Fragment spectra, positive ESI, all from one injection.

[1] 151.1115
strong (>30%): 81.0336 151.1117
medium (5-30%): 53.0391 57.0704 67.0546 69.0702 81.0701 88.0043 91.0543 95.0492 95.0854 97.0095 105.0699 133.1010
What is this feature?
Assigned ions: 95.0492 C6H7O+, 81.0336 C5H5O+. Composition C10H15O+; not identified further. tR 6.6 min.

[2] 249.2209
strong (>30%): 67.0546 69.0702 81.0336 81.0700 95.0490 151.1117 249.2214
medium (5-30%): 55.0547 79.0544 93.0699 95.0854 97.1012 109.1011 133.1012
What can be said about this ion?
Peaks explained: 151.1117 C10H15O+, 81.0700 C6H9+. Composition C17H29O+; not identified further. tR 6.6 min.

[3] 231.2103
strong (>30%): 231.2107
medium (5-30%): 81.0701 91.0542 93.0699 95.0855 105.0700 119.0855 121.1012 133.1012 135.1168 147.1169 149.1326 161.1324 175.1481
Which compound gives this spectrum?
Peaks explained: 161.1324 C12H17+, 147.1169 C11H15+, 133.1012 C10H13+, 95.0855 C7H11+. Composition C17H27+; not identified further. tR 6.6 min.

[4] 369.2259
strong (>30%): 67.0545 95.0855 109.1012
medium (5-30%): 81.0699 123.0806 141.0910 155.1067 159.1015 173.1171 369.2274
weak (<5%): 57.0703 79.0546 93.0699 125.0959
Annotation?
Assigned ions: 109.1012 C8H13+, 95.0855 C7H11+, 67.0545 C5H7+. Composition C20H33O6+; not identified further. tR 6.7 min.

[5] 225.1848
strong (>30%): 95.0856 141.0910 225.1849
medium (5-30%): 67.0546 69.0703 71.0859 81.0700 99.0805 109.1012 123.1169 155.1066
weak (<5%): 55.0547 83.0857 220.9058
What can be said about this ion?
Fragments: 141.0910 C8H13O2+, 109.1012 C8H13+, 95.0856 C7H11+. Composition C14H25O2+; not identified further. tR 6.7 min.

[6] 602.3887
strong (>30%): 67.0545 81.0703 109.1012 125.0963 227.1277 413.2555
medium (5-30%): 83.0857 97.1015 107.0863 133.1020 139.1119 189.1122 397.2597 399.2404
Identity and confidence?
Assigned ions: 227.1277 C12H19O4+, 125.0963 C8H13O+, 109.1012 C8H13+, 67.0545 C5H7+. Likely formula C31H52O10 ([M+NH4]+, ion C31H56NO10+). tR 6.7 min.

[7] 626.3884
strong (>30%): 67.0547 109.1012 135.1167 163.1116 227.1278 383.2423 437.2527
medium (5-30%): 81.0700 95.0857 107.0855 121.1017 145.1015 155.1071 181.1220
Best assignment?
Assigned ions: 437.2527 C24H37O7+, 227.1278 C12H19O4+, 109.1012 C8H13+. Likely formula C33H52O10 ([M+NH4]+, ion C33H56NO10+). Likely class: Glycerolipids. tR 6.8 min.

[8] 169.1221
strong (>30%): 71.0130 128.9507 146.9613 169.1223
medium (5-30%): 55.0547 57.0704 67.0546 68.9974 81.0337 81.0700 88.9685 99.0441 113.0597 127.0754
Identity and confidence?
Main product ions: 113.0597 C6H9O2+, 81.0700 C6H9+, 71.0130 C3H3O2+. Likely formula C10H16O2 ([M+H]+, ion C10H17O2+). tR 6.8 min.
Structure candidates for C10H16O2 [M+H]+, most likely first: dec-1-ene-1,3-dione, CCCCCCCC(=O)C=C=O: 0.30 | 4-heptyloxet-2-one, CCCCCCCC1=CC(=O)O1: 0.04 | 3-octylideneoxiran-2-one, CCCCCCCC=C1OC1=O: 0.03 | something else: 0.63

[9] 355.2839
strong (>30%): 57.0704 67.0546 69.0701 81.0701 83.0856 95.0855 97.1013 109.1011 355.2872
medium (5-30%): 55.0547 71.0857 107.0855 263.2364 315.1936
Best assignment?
Peaks explained: 109.1011 C8H13+, 95.0855 C7H11+. Composition C21H39O4+; not identified further. tR 6.8 min.

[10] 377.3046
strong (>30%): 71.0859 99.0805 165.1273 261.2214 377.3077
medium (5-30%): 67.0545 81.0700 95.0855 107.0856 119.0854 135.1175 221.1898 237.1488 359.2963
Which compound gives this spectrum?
Not annotated. tR 6.9 min.

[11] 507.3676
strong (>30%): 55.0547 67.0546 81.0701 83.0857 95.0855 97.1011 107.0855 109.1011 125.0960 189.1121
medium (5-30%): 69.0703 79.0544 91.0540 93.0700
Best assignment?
Composition C30H51O6+; not identified further. tR 7.1 min.

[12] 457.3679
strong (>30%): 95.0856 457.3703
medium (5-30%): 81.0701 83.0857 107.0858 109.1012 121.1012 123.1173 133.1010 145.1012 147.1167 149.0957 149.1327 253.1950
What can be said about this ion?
Peaks explained: 149.0957 C10H13O+, 147.1167 C11H15+, 133.1010 C10H13+, 109.1012 C8H13+, 107.0858 C8H11+, 95.0856 C7H11+. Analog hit: Protopanaxadiol | CC(C)=CCCC(C)(O)C1CCC2(C)C1C(O)CC1C3(C)CCC(O)C(C)(C)C3CCC12C | [M+H-H2O]+ | delta +13.9793 | +O -H2. Ion formula C30H49O3+. The formula is firmer than the structure. tR 7.2 min.

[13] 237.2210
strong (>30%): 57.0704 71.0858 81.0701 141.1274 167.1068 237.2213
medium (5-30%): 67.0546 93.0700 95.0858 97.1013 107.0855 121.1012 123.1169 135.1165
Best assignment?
Fragment formulas: 141.1274 C9H17O+, 81.0701 C6H9+, 71.0858 C5H11+, 57.0704 C4H9+. Composition C16H29O+; not identified further. tR 7.2 min.

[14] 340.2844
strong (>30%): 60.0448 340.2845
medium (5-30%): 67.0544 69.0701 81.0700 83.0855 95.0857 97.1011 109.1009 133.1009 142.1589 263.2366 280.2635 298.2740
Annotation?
Main product ions: 298.2740 C18H36NO2+, 280.2635 C18H34NO+, 60.0448 C2H6NO+. Composition C20H38NO3+; not identified further. tR 7.3 min.

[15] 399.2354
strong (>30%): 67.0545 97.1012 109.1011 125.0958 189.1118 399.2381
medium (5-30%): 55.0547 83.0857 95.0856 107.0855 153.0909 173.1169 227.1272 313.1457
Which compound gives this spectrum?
Composition C21H35O7+; not identified further. tR 7.3 min.

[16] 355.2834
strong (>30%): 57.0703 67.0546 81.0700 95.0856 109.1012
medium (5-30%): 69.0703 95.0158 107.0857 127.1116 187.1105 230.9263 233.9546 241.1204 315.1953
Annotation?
Assigned ions: 127.1116 C8H15O+, 109.1012 C8H13+, 95.0856 C7H11+, 81.0700 C6H9+, 67.0546 C5H7+, 57.0703 C4H9+. Composition C21H39O4+; not identified further. tR 7.5 min.

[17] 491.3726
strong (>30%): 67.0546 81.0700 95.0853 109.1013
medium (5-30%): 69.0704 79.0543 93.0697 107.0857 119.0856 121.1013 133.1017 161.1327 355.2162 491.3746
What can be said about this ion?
Composition C30H51O5+; not identified further. tR 7.5 min.

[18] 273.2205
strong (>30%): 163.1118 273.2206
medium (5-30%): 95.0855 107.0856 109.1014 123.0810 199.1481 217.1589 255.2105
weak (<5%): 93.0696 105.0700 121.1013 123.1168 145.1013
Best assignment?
Assigned ions: 217.1589 C15H21O+, 199.1481 C15H19+, 163.1118 C11H15O+, 107.0856 C8H11+. Composition C19H29O+; not identified further. tR 7.5 min.

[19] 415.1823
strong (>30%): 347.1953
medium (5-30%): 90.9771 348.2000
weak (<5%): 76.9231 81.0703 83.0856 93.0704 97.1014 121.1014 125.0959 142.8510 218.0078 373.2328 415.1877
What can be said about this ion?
Unknown. tR 7.5 min.

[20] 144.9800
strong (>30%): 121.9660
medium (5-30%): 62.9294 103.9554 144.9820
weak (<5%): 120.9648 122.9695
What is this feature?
Unassigned. tR 7.6 min.

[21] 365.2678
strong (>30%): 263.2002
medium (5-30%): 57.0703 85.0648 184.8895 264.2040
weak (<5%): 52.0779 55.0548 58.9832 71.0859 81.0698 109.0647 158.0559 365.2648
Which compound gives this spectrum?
Fragment formulas: 263.2002 C17H27O2+, 85.0648 C5H9O+, 57.0703 C4H9+. Composition C22H37O4+; not identified further. tR 7.6 min.

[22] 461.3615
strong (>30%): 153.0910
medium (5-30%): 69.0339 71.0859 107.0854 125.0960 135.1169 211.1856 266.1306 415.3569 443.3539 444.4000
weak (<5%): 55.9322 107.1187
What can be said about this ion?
Fragments: 415.3569 C28H47O2+, 153.0910 C9H13O2+. Composition C29H49O4+; not identified further. tR 7.6 min.

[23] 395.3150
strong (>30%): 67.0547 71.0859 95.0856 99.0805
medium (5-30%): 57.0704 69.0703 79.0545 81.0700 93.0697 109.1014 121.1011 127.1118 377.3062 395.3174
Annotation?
Peaks explained: 99.0805 C6H11O+, 71.0859 C5H11+, 67.0547 C5H7+. Composition C24H43O4+; not identified further. Likely class: Fatty Acyls. tR 7.7 min.

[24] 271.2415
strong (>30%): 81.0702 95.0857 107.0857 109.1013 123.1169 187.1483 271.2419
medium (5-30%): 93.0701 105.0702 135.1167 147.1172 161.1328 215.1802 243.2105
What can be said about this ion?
Fragments: 187.1483 C14H19+, 123.1169 C9H15+, 109.1013 C8H13+, 107.0857 C8H11+, 95.0857 C7H11+, 81.0702 C6H9+. Composition C20H31+; not identified further. tR 7.8 min.

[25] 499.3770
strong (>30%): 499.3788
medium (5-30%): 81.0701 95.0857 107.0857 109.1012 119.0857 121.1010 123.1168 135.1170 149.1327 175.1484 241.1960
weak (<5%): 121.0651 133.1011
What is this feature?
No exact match. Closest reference: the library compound, CC(C(O)C=CC(C)(C)O)C1CCC2(C)C3C(=O)C=C4C(CCC(O)C4(C)C)C3(C)CCC12C ([M+H]+ 473.3625), shifted by +26.0157 (+C2H2). Ion C32H51O4+, neutral C32H50O4. The link is tentative. tR 7.9 min.

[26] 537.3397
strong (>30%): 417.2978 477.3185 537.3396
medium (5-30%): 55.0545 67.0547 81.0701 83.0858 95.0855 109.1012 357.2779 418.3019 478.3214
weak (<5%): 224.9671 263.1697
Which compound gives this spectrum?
Likely formula C28H50O8 ([M+Na]+, ion C28H50NaO8+). Another ion of the same compound would help confirm this. tR 7.9 min.

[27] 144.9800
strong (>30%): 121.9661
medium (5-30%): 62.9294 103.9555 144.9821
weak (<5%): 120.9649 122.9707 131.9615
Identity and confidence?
No confident match or formula. tR 8.1 min.

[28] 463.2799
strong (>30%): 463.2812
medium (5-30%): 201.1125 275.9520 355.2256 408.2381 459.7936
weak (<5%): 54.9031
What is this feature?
Unknown. tR 8.3 min.

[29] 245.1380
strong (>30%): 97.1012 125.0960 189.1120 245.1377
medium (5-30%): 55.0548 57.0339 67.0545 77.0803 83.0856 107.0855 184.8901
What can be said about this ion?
Fragment formulas: 189.1120 C9H17O4+, 125.0960 C8H13O+, 107.0855 C8H11+, 97.1012 C7H13+, 67.0545 C5H7+, 55.0548 C4H7+. Composition C12H21O5+; not identified further. tR 8.4 min.

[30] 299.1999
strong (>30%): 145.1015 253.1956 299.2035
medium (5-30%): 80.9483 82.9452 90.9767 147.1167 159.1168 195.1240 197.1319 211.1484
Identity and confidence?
Not annotated. tR 8.5 min.

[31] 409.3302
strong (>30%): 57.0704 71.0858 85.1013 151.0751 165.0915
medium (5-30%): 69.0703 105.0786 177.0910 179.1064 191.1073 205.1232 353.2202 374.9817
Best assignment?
Main product ions: 85.1013 C6H13+, 71.0858 C5H11+, 57.0704 C4H9+. Best ion formula, uncertain: C25H45O4+. tR 8.5 min.

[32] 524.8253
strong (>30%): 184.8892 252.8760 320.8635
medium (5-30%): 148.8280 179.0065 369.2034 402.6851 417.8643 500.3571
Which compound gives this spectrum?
Unassigned. tR 9.0 min.

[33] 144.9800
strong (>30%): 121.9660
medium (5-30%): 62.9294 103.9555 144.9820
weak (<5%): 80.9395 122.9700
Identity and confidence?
No confident match or formula. tR 9.6 min.

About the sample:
Acquired on: Q Exactive
Preparation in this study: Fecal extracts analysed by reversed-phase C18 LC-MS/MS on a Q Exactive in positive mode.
Sample metadata: run type: medium control
Data set: ONR Primary - Rat - fecal
Repository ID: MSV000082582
